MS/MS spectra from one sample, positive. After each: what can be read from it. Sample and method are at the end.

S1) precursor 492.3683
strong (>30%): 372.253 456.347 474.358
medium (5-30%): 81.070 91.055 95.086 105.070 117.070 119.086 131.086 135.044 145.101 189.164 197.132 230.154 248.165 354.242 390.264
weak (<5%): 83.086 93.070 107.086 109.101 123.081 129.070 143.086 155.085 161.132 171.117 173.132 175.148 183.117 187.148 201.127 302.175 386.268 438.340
The ion is C29H50NO5+. It comes off at 12.4 min.
Peaks:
  81.070 = C6H9+
  91.055 = C7H7+
  93.070 = C7H9+
  95.086 = C7H11+
  105.070 = C8H9+
  117.070 = C9H9+
  119.086 = C9H11+
  131.086 = C10H11+
  135.044 = C8H7O2+
  145.101 = C11H13+
  155.085 = C12H11+
  161.132 = C12H17+
  173.132 = C13H17+
  189.164 = C14H21+
  197.132 = C15H17+
  230.154 = C15H20NO+
  248.165 = C15H22NO2+
  390.264 = C23H36NO4+
  456.347 = C29H46NO3+ (loss of 2 H2O)
  474.358 = C29H48NO4+ (loss of H2O)
Possible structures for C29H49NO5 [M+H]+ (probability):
  Lipstatin, CCCCCC=CCC=CCC(CC1OC(=O)C1CCCCCC)OC(=O)C(CC(C)C)NC=O 0.21
  not listed 0.79

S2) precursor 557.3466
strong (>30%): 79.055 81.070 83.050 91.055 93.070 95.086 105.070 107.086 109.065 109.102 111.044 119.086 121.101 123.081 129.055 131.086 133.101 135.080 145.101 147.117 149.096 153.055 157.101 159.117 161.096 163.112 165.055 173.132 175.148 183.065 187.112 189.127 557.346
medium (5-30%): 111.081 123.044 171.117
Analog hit: Enoxolone | CC1(C(=O)O)CCC2(C)CCC3(C)C(=C2C1)CC(=O)C1C2(C)CCC(O)C(C)(C)C2CCC13C | [M+H]+ | delta +86.0004 | +C3H2O3. So [M+H]+ of C33H48O7. The scaffold is a hypothesis. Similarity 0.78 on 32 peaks. It comes off at 12.4 min.
Peaks:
  79.055 = C6H7+
  81.070 = C6H9+
  83.050 = C5H7O+
  91.055 = C7H7+
  93.070 = C7H9+
  95.086 = C7H11+
  105.070 = C8H9+
  107.086 = C8H11+
  109.065 = C7H9O+
  109.102 = C8H13+
  111.081 = C7H11O+
  119.086 = C9H11+
  121.101 = C9H13+
  123.081 = C8H11O+
  131.086 = C10H11+
  133.101 = C10H13+
  135.080 = C9H11O+
  145.101 = C11H13+
  147.117 = C11H15+
  149.096 = C10H13O+
  153.055 = C8H9O3+
  157.101 = C12H13+
  159.117 = C12H15+
  161.096 = C11H13O+
  165.055 = C9H9O3+
  171.117 = C13H15+
  173.132 = C13H17+
  175.148 = C13H19+
  183.065 = C9H11O4+
  557.346 = C33H49O7+ (precursor)

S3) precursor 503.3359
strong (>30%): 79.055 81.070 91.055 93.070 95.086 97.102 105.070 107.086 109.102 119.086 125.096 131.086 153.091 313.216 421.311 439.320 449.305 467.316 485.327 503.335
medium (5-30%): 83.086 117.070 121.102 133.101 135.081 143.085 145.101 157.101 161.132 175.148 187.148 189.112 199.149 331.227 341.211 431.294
Ion formula probably C30H47O6+. It comes off at 12.5 min.
Peaks:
  79.055 = C6H7+
  81.070 = C6H9+
  83.086 = C6H11+
  91.055 = C7H7+
  93.070 = C7H9+
  95.086 = C7H11+
  97.102 = C7H13+
  105.070 = C8H9+
  107.086 = C8H11+
  109.102 = C8H13+
  117.070 = C9H9+
  119.086 = C9H11+
  121.102 = C9H13+
  125.096 = C8H13O+
  131.086 = C10H11+
  133.101 = C10H13+
  135.081 = C9H11O+
  143.085 = C11H11+
  145.101 = C11H13+
  153.091 = C9H13O2+
  157.101 = C12H13+
  161.132 = C12H17+
  175.148 = C13H19+
  187.148 = C14H19+
  189.112 = C9H17O4+
  199.149 = C15H19+
  313.216 = C21H29O2+
  331.227 = C21H31O3+
  421.311 = C29H41O2+ (loss of CH6O4)
  439.320 = C29H43O3+ (loss of CH2O2 + H2O)
  449.305 = C30H41O3+ (loss of 3 H2O)
  467.316 = C30H43O4+ (loss of 2 H2O)
  485.327 = C30H45O5+ (loss of H2O)
  503.335 = C30H47O6+ (precursor)

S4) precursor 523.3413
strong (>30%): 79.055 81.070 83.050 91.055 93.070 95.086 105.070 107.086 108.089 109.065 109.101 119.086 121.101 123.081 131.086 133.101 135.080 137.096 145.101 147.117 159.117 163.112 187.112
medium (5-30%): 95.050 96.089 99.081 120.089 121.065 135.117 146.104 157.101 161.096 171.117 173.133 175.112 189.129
Ion formula probably C33H47O5+. It comes off at 12.5 min.
Peaks:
  79.055 = C6H7+
  81.070 = C6H9+
  83.050 = C5H7O+
  91.055 = C7H7+
  93.070 = C7H9+
  95.050 = C6H7O+
  95.086 = C7H11+
  99.081 = C6H11O+
  105.070 = C8H9+
  107.086 = C8H11+
  109.065 = C7H9O+
  109.101 = C8H13+
  119.086 = C9H11+
  121.065 = C8H9O+
  121.101 = C9H13+
  123.081 = C8H11O+
  131.086 = C10H11+
  133.101 = C10H13+
  135.080 = C9H11O+
  135.117 = C10H15+
  137.096 = C9H13O+
  145.101 = C11H13+
  147.117 = C11H15+
  157.101 = C12H13+
  159.117 = C12H15+
  161.096 = C11H13O+
  163.112 = C11H15O+
  171.117 = C13H15+
  173.133 = C13H17+
  175.112 = C12H15O+
  187.112 = C13H15O+

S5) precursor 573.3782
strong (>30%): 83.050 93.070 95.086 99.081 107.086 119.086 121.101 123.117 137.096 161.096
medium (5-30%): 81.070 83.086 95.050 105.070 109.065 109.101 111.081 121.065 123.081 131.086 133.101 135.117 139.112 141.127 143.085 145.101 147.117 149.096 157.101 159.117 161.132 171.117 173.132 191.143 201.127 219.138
The ion is C34H53O7+. It comes off at 12.5 min.
Peaks:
  81.070 = C6H9+
  83.050 = C5H7O+
  83.086 = C6H11+
  93.070 = C7H9+
  95.050 = C6H7O+
  95.086 = C7H11+
  99.081 = C6H11O+
  105.070 = C8H9+
  107.086 = C8H11+
  109.065 = C7H9O+
  109.101 = C8H13+
  111.081 = C7H11O+
  119.086 = C9H11+
  121.065 = C8H9O+
  121.101 = C9H13+
  123.081 = C8H11O+
  123.117 = C9H15+
  131.086 = C10H11+
  133.101 = C10H13+
  135.117 = C10H15+
  137.096 = C9H13O+
  139.112 = C9H15O+
  141.127 = C9H17O+
  143.085 = C11H11+
  145.101 = C11H13+
  147.117 = C11H15+
  149.096 = C10H13O+
  157.101 = C12H13+
  159.117 = C12H15+
  161.096 = C11H13O+
  161.132 = C12H17+
  171.117 = C13H15+
  173.132 = C13H17+
  191.143 = C13H19O+
  201.127 = C14H17O+
  219.138 = C14H19O2+
Possible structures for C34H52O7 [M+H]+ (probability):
  COC1C(C)CC2C(=O)OC3CC(CC=C(C)CC(C)C=CC=C4COC1C42O)OC1(CCC(C)C(C(C)C)O1)C3 0.10
  not listed 0.90

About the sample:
Sample origin: Streptomyces scabies
Instrument: Q Exactive
Sample metadata: extract: methanol; genotype: wild type; medium: OBA
Title: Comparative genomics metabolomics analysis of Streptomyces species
